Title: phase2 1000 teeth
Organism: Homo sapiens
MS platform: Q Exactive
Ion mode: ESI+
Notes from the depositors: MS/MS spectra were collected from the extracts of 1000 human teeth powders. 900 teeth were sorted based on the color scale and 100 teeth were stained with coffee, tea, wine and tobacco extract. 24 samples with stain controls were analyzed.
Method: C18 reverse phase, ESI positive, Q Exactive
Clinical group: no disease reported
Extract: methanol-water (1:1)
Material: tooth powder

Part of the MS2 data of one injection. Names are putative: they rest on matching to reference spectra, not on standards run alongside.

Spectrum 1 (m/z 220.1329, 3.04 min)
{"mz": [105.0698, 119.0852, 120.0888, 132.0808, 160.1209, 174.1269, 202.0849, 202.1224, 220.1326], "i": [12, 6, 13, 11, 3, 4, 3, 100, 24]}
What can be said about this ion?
Ion C13H18NO2+, likely [M+H]+ of C13H17NO2; structure open. (p = 0.92).
Ranked candidates for C13H17NO2 [M+H]+: 0.14 N-[4-(2-methylpropyl)phenyl]-2-oxopropanamide, CC(=O)C(=O)Nc1ccc(CC(C)C)cc1 | 0.86 none of these
Fragment ions: 105.0698 C8H9+ | 119.0852 C9H11+ | 132.0808 C9H10N+ | 174.1269 C12H16N+ | 202.1224 C13H16NO+ | 220.1326 C13H18NO2+ precursor

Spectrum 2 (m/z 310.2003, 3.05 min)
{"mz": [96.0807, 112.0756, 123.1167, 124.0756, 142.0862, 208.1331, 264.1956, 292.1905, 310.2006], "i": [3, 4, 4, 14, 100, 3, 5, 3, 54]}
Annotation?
The ion is C17H28NO4+. (p = 1.00).
Fragment ions: 124.0756 C7H10NO+ | 142.0862 C7H12NO2+ | 264.1956 C16H26NO2+ | 310.2006 C17H28NO4+ precursor

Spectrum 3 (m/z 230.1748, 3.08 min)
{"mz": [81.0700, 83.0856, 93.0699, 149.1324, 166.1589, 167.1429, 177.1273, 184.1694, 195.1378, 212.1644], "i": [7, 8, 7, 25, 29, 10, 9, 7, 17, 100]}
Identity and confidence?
Ion C12H24NO3+, likely [M+H]+ of C12H23NO3; structure open. Likely class: Fatty Acyls. (p = 0.98).
Ranked candidates for C12H23NO3 [M+H]+: 0.21 12-amino-12-oxododecanoic acid, NC(=O)CCCCCCCCCCC(=O)O (in silico) | 0.79 none of these
Fragment ions: 81.0700 C6H9+ | 83.0856 C6H11+ | 93.0699 C7H9+ | 149.1324 C11H17+ | 166.1589 C11H20N+ | 167.1429 C11H19O+ | 177.1273 C12H17O+ | 184.1694 C11H22NO+ | 195.1378 C12H19O2+ | 212.1644 C12H22NO2+

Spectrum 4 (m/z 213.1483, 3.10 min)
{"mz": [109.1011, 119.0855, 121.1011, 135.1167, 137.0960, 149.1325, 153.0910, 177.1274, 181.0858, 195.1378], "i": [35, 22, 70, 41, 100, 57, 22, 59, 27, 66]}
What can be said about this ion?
Ion C12H21O3+, likely [M+H]+ of C12H20O3; structure open. (p = 0.93).
Fragment ions: 109.1011 C8H13+ | 119.0855 C9H11+ | 121.1011 C9H13+ | 135.1167 C10H15+ | 137.0960 C9H13O+ | 149.1325 C11H17+ | 153.0910 C9H13O2+ | 177.1274 C12H17O+ | 195.1378 C12H19O2+

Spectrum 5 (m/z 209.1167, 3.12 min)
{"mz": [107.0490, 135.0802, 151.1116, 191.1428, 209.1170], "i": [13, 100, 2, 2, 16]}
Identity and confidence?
The ion is C12H17O3+. (p = 0.99).
Fragment ions: 107.0490 C7H7O+ | 135.0802 C9H11O+ | 209.1170 C12H17O3+ precursor

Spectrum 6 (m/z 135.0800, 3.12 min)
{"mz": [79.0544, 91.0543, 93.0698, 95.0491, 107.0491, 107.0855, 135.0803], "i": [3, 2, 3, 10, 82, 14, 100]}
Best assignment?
The ion is C9H11O+. Likely class: Phenol ethers. (p = 1.00).
Fragment ions: 95.0491 C6H7O+ | 107.0491 C7H7O+ | 107.0855 C8H11+ | 135.0803 C9H11O+ precursor

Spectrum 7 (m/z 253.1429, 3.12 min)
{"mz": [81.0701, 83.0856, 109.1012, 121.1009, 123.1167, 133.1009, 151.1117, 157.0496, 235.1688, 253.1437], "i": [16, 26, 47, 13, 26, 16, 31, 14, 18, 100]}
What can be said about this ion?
The ion is C14H21O4+. (p = 0.99).
Fragment ions: 81.0701 C6H9+ | 83.0856 C6H11+ | 109.1012 C8H13+ | 121.1009 C9H13+ | 123.1167 C9H15+ | 133.1009 C10H13+ | 151.1117 C10H15O+ | 157.0496 C7H9O4+ | 253.1437 C14H21O4+ precursor

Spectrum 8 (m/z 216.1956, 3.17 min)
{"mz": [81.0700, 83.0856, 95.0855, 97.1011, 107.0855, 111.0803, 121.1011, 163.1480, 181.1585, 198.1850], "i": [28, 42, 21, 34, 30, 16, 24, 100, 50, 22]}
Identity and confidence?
The ion is C12H26NO2+. (p = 1.00).
Fragment ions: 81.0700 C6H9+ | 83.0856 C6H11+ | 95.0855 C7H11+ | 97.1011 C7H13+ | 107.0855 C8H11+ | 111.0803 C7H11O+ | 121.1011 C9H13+ | 163.1480 C12H19+ | 181.1585 C12H21O+ | 198.1850 C12H24NO+

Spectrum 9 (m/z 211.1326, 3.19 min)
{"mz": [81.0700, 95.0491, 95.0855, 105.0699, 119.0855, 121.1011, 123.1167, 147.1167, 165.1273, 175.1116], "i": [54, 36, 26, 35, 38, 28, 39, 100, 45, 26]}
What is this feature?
The ion is C12H19O3+. (p = 1.00).
Fragment ions: 81.0700 C6H9+ | 95.0491 C6H7O+ | 95.0855 C7H11+ | 105.0699 C8H9+ | 119.0855 C9H11+ | 121.1011 C9H13+ | 123.1167 C9H15+ | 147.1167 C11H15+ | 165.1273 C11H17O+ | 175.1116 C12H15O+

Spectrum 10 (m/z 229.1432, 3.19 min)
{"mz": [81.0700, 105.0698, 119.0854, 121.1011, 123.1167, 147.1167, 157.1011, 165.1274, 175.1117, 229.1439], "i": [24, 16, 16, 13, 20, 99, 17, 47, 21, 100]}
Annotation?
Level 3: C12H20O4 | [M+H]+ | FA 12:2;O2 or isomer. Only the carbons, unsaturation and extra oxygens of the chain are known. Compound class: fatty acid.
Fragment ions: 81.0700 C6H9+ | 105.0698 C8H9+ | 119.0854 C9H11+ | 121.1011 C9H13+ | 123.1167 C9H15+ | 147.1167 C11H15+ | 157.1011 C12H13+ | 165.1274 C11H17O+ | 175.1117 C12H15O+ | 229.1439 C12H21O4+ precursor

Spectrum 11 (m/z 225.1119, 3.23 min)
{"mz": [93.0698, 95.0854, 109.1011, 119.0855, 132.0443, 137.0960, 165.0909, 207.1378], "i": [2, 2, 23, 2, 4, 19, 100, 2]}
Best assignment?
The ion is C12H17O4+. (p = 1.00).
Fragment ions: 109.1011 C8H13+ | 137.0960 C9H13O+ | 165.0909 C10H13O2+

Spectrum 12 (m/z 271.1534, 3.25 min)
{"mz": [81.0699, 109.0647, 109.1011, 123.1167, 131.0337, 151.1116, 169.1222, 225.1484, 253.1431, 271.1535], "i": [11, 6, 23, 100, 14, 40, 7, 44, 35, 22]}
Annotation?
The ion is C14H23O5+. (p = 0.99).
Fragment ions: 81.0699 C6H9+ | 109.0647 C7H9O+ | 109.1011 C8H13+ | 123.1167 C9H15+ | 131.0337 C5H7O4+ | 151.1116 C10H15O+ | 169.1222 C10H17O2+ | 225.1484 C13H21O3+ | 253.1431 C14H21O4+ | 271.1535 C14H23O5+ precursor

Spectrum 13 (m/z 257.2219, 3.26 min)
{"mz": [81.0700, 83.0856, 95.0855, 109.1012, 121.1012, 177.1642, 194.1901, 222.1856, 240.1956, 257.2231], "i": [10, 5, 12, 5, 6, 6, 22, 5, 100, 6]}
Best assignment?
Ion C14H29N2O2+, likely [M+H]+ of C14H28N2O2; structure open. Likely class: Fatty Acyls. (p = 0.79).
Ranked candidates: 0.44 tetradecanediamide, NC(=O)CCCCCCCCCCCCC(N)=O as [M+H]+ | 0.07 13-cyanotridecanoic acid, N#CCCCCCCCCCCCCC(=O)O as [M+NH4]+ | 0.49 none of these
Fragment ions: 81.0700 C6H9+ | 83.0856 C6H11+ | 95.0855 C7H11+ | 109.1012 C8H13+ | 121.1012 C9H13+ | 177.1642 C13H21+ | 194.1901 C13H24N+ | 222.1856 C14H24NO+ | 240.1956 C14H26NO2+ | 257.2231 C14H29N2O2+ precursor

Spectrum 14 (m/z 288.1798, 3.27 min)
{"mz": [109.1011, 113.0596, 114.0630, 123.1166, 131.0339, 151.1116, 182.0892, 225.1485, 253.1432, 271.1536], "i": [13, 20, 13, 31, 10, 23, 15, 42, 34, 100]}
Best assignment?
The ion is C14H26NO5+. (p = 1.00).
Fragment ions: 109.1011 C8H13+ | 113.0596 C6H9O2+ | 123.1166 C9H15+ | 131.0339 C5H7O4+ | 151.1116 C10H15O+ | 225.1485 C13H21O3+ | 253.1432 C14H21O4+ | 271.1536 C14H23O5+

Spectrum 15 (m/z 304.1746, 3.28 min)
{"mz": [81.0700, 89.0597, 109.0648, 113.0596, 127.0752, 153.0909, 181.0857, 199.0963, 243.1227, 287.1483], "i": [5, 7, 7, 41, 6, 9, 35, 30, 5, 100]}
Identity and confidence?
Tentative composition C14H26NO6+. (p = 0.62).
Fragment ions: 81.0700 C6H9+ | 89.0597 C4H9O2+ | 109.0648 C7H9O+ | 113.0596 C6H9O2+ | 127.0752 C7H11O2+ | 153.0909 C9H13O2+ | 199.0963 C10H15O4+ | 243.1227 C12H19O5+ | 287.1483 C14H23O6+

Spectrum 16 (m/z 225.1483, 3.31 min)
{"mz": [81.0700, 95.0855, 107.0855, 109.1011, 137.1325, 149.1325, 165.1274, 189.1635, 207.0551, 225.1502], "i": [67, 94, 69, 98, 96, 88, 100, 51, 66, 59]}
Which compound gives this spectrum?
The ion is C13H21O3+. (p = 1.00).
Fragment ions: 81.0700 C6H9+ | 95.0855 C7H11+ | 107.0855 C8H11+ | 109.1011 C8H13+ | 137.1325 C10H17+ | 149.1325 C11H17+ | 165.1274 C11H17O+ | 225.1502 C13H21O3+ precursor

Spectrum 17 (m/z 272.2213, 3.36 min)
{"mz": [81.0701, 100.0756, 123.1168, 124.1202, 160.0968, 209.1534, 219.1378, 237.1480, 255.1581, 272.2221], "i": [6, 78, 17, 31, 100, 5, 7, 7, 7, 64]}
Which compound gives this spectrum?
Ion C15H30NO3+, likely [M+H]+ of C15H29NO3; structure open. (p = 0.91).
Fragment ions: 81.0701 C6H9+ | 100.0756 C5H10NO+ | 123.1168 C9H15+ | 160.0968 C7H14NO3+ | 209.1534 C13H21O2+ | 272.2221 C15H30NO3+ precursor

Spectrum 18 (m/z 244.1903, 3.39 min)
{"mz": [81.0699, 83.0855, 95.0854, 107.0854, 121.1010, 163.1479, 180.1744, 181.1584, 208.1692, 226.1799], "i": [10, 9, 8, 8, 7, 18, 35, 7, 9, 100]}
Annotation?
Ion C13H26NO3+, likely [M+H]+ of C13H25NO3; structure open. Likely class: Fatty Acyls. (p = 0.99).
Ranked candidates for C13H25NO3 [M+H]+: 0.21 13-amino-13-oxotridecanoic acid, NC(=O)CCCCCCCCCCCC(=O)O (in silico) | 0.79 none of these
Fragment ions: 81.0699 C6H9+ | 83.0855 C6H11+ | 95.0854 C7H11+ | 107.0854 C8H11+ | 121.1010 C9H13+ | 163.1479 C12H19+ | 180.1744 C12H22N+ | 181.1584 C12H21O+ | 208.1692 C13H22NO+ | 226.1799 C13H24NO2+

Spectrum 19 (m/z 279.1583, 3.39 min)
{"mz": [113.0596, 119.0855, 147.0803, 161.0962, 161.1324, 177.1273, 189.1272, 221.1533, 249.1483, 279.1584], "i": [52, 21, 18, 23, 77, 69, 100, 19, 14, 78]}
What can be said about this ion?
The ion is C16H23O4+. (p = 0.99).
Fragment ions: 113.0596 C6H9O2+ | 119.0855 C9H11+ | 147.0803 C10H11O+ | 161.0962 C11H13O+ | 161.1324 C12H17+ | 177.1273 C12H17O+ | 189.1272 C13H17O+ | 221.1533 C14H21O2+ | 249.1483 C15H21O3+ | 279.1584 C16H23O4+ precursor

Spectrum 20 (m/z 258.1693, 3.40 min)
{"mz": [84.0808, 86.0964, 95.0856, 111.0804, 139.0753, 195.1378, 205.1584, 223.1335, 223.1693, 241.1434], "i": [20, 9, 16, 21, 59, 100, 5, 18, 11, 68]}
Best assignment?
The ion is C13H24NO4+. (p = 1.00).
Fragment ions: 95.0856 C7H11+ | 111.0804 C7H11O+ | 139.0753 C8H11O2+ | 195.1378 C12H19O2+ | 223.1335 C13H19O3+ | 241.1434 C13H21O4+

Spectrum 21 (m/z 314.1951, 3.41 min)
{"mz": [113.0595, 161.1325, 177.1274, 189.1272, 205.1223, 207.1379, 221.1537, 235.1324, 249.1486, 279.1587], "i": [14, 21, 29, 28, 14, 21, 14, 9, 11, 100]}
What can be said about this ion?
The ion is C16H28NO5+. (p = 0.99).
Fragment ions: 113.0595 C6H9O2+ | 161.1325 C12H17+ | 177.1274 C12H17O+ | 189.1272 C13H17O+ | 205.1223 C13H17O2+ | 207.1379 C13H19O2+ | 221.1537 C14H21O2+ | 235.1324 C14H19O3+ | 249.1486 C15H21O3+ | 279.1587 C16H23O4+

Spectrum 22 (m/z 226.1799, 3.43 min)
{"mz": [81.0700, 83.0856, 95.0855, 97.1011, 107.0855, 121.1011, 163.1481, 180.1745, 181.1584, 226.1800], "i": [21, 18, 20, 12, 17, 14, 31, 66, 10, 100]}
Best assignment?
Level 3: related to the [M+H-H2O]+ ion of Brassylic acid, O=C(O)CCCCCCCCCCCC(=O)O, with +HN -O (-0.9840 Da). (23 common, 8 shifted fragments) Ion formula C13H24NO2+. Likely change: O replaced by NH (such as acid to amide). The scaffold is a hypothesis. May be an in-source fragment of 18.
Fragment ions: 81.0700 C6H9+ | 83.0856 C6H11+ | 95.0855 C7H11+ | 97.1011 C7H13+ | 107.0855 C8H11+ | 121.1011 C9H13+ | 163.1481 C12H19+ | 180.1745 C12H22N+ | 181.1584 C12H21O+ | 226.1800 C13H24NO2+ precursor

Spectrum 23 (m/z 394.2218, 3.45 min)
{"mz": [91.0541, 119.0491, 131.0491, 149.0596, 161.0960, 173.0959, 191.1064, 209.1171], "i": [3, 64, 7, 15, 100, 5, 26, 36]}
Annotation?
The ion is C21H32NO6+. Likely class: Benzene and substituted derivatives. (p = 0.99).
Fragment ions: 119.0491 C8H7O+ | 131.0491 C9H7O+ | 149.0596 C9H9O2+ | 161.0960 C11H13O+ | 173.0959 C12H13O+ | 191.1064 C12H15O2+ | 209.1171 C12H17O3+

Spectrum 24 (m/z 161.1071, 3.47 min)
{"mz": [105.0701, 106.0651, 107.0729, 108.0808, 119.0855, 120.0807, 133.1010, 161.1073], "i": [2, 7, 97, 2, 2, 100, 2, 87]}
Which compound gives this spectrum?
The ion is C10H13N2+. (p = 1.00).
Fragment ions: 106.0651 C7H8N+ | 107.0729 C7H9N+• | 120.0807 C8H10N+ | 161.1073 C10H13N2+ precursor

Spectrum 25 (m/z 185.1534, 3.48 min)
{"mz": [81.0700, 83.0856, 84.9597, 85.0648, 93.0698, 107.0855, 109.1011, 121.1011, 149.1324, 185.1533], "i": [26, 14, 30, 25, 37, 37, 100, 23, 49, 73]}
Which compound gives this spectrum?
Ion C11H21O2+, likely [M+H]+ of C11H20O2; structure open. (p = 0.91).
Fragment ions: 81.0700 C6H9+ | 83.0856 C6H11+ | 85.0648 C5H9O+ | 93.0698 C7H9+ | 107.0855 C8H11+ | 109.1011 C8H13+ | 121.1011 C9H13+ | 149.1324 C11H17+ | 185.1533 C11H21O2+ precursor

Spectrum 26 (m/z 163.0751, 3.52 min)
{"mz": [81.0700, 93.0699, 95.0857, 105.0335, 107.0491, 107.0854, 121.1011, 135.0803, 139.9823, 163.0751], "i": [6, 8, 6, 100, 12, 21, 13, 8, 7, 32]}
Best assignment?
The ion is C10H11O2+. (p = 1.00).
Fragment ions: 81.0700 C6H9+ | 93.0699 C7H9+ | 105.0335 C7H5O+ | 107.0491 C7H7O+ | 107.0854 C8H11+ | 135.0803 C9H11O+ | 163.0751 C10H11O2+ precursor

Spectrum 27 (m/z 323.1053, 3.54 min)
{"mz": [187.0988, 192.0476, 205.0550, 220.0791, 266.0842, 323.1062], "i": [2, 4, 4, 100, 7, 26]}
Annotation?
Ion C15H19N2O4S+, likely [M+H]+ of C15H18N2O4S; structure open. Likely class: Carboxylic acids and derivatives. (p = 0.78).
Fragment ions: 192.0476 C10H10NOS+ | 220.0791 C12H14NOS+ | 266.0842 C13H16NO3S+ | 323.1062 C15H19N2O4S+ precursor

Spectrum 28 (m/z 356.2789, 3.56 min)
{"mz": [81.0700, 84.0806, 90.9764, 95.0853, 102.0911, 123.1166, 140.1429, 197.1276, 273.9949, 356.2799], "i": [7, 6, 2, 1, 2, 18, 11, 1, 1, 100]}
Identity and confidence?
The ion is C20H38NO4+. Likely class: Fatty Acyls. (p = 1.00).
Fragment ions: 81.0700 C6H9+ | 84.0806 C5H10N+ | 95.0853 C7H11+ | 102.0911 C5H12NO+ | 123.1166 C9H15+ | 140.1429 C9H18N+ | 356.2799 C20H38NO4+ precursor

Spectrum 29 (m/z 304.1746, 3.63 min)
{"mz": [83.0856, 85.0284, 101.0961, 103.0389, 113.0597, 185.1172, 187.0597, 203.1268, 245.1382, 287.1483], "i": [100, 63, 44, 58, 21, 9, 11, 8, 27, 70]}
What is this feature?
Ion C14H26NO6+, likely [M+NH4]+ of C14H22O6; structure open. (p = 0.97).
Ranked candidates for C14H22O6 [M+NH4]+: 0.44 6-(3-oxobutanoyloxy)hexyl 3-oxobutanoate, CC(=O)CC(=O)OCCCCCCOC(=O)CC(C)=O | 0.08 [3-methyl-5-(3-oxobutanoyloxy)pentyl] 3-oxobutanoate, CC(=O)CC(=O)OCCC(C)CCOC(=O)CC(C)=O | 0.03 [4-methyl-5-(3-oxobutanoyloxy)pentyl] 3-oxobutanoate, CC(=O)CC(=O)OCCCC(C)COC(=O)CC(C)=O | 0.45 none of these
Fragment ions: 83.0856 C6H11+ | 85.0284 C4H5O2+ | 101.0961 C6H13O+ | 103.0389 C4H7O3+ | 113.0597 C6H9O2+ | 185.1172 C10H17O3+ | 187.0597 C8H11O5+ | 203.1268 C10H19O4+ | 245.1382 C12H21O5+ | 287.1483 C14H23O6+

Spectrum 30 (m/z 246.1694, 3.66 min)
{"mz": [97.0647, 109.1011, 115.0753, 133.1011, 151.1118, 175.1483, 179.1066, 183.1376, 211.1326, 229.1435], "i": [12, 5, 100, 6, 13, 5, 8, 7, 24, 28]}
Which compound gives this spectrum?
The ion is C12H24NO4+. (p = 1.00).
Fragment ions: 97.0647 C6H9O+ | 109.1011 C8H13+ | 115.0753 C6H11O2+ | 133.1011 C10H13+ | 151.1118 C10H15O+ | 179.1066 C11H15O2+ | 183.1376 C11H19O2+ | 211.1326 C12H19O3+ | 229.1435 C12H21O4+

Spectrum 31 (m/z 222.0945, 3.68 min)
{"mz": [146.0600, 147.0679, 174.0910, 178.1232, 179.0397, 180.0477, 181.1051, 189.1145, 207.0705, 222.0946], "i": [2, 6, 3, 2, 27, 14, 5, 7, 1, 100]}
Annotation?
Ion C12H16NOS+, likely [M+H]+ of C12H15NOS; structure open. (p = 0.97).
Fragment ions: 146.0600 C9H8NO+ | 147.0679 C9H9NO+• | 174.0910 C11H12NO+ | 178.1232 C11H16NO+ | 179.0397 C9H9NOS+• | 180.0477 C9H10NOS+ | 189.1145 C12H15NO+• | 222.0946 C12H16NOS+ precursor

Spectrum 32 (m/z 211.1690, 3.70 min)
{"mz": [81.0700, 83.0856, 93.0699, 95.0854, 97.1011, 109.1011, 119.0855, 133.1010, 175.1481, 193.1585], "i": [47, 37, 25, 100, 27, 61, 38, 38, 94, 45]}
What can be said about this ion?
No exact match. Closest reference: 3-hydroxylauric acid, CCCCCCCCCC(O)CC(=O)O ([M+H-H2O]+ 199.1693), shifted by +12.0000 (+C). (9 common, 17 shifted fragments) That gives C13H23O2+. Treat the relationship as a lead only.
Fragment ions: 81.0700 C6H9+ | 83.0856 C6H11+ | 93.0699 C7H9+ | 95.0854 C7H11+ | 97.1011 C7H13+ | 109.1011 C8H13+ | 133.1010 C10H13+ | 175.1481 C13H19+ | 193.1585 C13H21O+

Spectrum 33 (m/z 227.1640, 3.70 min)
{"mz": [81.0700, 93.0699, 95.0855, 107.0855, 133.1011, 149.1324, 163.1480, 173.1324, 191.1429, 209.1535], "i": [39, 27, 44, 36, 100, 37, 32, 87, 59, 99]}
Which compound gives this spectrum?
The ion is C13H23O3+. (p = 1.00).
Fragment ions: 81.0700 C6H9+ | 93.0699 C7H9+ | 95.0855 C7H11+ | 107.0855 C8H11+ | 133.1011 C10H13+ | 149.1324 C11H17+ | 163.1480 C12H19+ | 173.1324 C13H17+ | 191.1429 C13H19O+ | 209.1535 C13H21O2+

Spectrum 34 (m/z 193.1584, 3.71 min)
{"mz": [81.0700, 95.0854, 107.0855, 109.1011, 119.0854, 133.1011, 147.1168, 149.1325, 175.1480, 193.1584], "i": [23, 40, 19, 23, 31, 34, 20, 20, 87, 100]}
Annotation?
The ion is C13H21O+. May be an in-source fragment. (p = 1.00) Co-elutes with 32, which gives this ion as a fragment: possibly formed in the source.
Fragment ions: 81.0700 C6H9+ | 95.0854 C7H11+ | 107.0855 C8H11+ | 109.1011 C8H13+ | 119.0854 C9H11+ | 133.1011 C10H13+ | 147.1168 C11H15+ | 149.1325 C11H17+ | 175.1480 C13H19+ | 193.1584 C13H21O+ precursor

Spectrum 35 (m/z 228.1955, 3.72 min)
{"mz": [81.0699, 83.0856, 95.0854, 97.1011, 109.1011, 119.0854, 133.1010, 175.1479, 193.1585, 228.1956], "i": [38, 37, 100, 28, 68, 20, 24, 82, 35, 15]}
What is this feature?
The ion is C13H26NO2+. Likely class: Fatty Acyls. (p = 1.00).
Fragment ions: 81.0699 C6H9+ | 83.0856 C6H11+ | 95.0854 C7H11+ | 97.1011 C7H13+ | 109.1011 C8H13+ | 119.0854 C9H11+ | 133.1010 C10H13+ | 175.1479 C13H19+ | 193.1585 C13H21O+ | 228.1956 C13H26NO2+ precursor

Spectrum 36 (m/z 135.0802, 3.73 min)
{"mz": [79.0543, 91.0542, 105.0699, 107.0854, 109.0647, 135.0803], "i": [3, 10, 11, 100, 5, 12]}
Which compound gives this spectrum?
The ion is C9H11O+. May be an in-source fragment. (p = 1.00).
Fragment ions: 91.0542 C7H7+ | 105.0699 C8H9+ | 107.0854 C8H11+ | 109.0647 C7H9O+ | 135.0803 C9H11O+ precursor

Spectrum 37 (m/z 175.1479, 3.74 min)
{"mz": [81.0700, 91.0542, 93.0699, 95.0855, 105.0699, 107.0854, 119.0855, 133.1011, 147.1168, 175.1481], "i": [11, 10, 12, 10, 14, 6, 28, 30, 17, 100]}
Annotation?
The ion is C13H19+. (p = 1.00).
Ranked candidates for C13H20O [M+H-H2O]+: 0.12 2,5,5-trimethyl-1,3,6,7-tetrahydronaphthalen-2-ol, CC1(O)CC=C2C(=CCCC2(C)C)C1 | 0.03 CC1=CC2=CC(O)CC(C)(C)C2CC1 (in silico) | 0.85 none of these
Fragment ions: 81.0700 C6H9+ | 91.0542 C7H7+ | 93.0699 C7H9+ | 95.0855 C7H11+ | 105.0699 C8H9+ | 107.0854 C8H11+ | 119.0855 C9H11+ | 133.1011 C10H13+ | 147.1168 C11H15+ | 175.1481 C13H19+ precursor

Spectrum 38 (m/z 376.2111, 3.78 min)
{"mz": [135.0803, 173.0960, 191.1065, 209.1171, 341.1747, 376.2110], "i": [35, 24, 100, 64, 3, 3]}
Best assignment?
Level 2: Bisphenol A (2,3-dihydroxypropyl) glycidyl ether | C21H26O5 | [M+NH4]+ | CC(C)(c1ccc(OCC(O)CO)cc1)c1ccc(OCC2CO2)cc1.
Fragment ions: 135.0803 C9H11O+ | 173.0960 C12H13O+ | 191.1065 C12H15O2+ | 209.1171 C12H17O3+ | 376.2110 C21H30NO5+ precursor
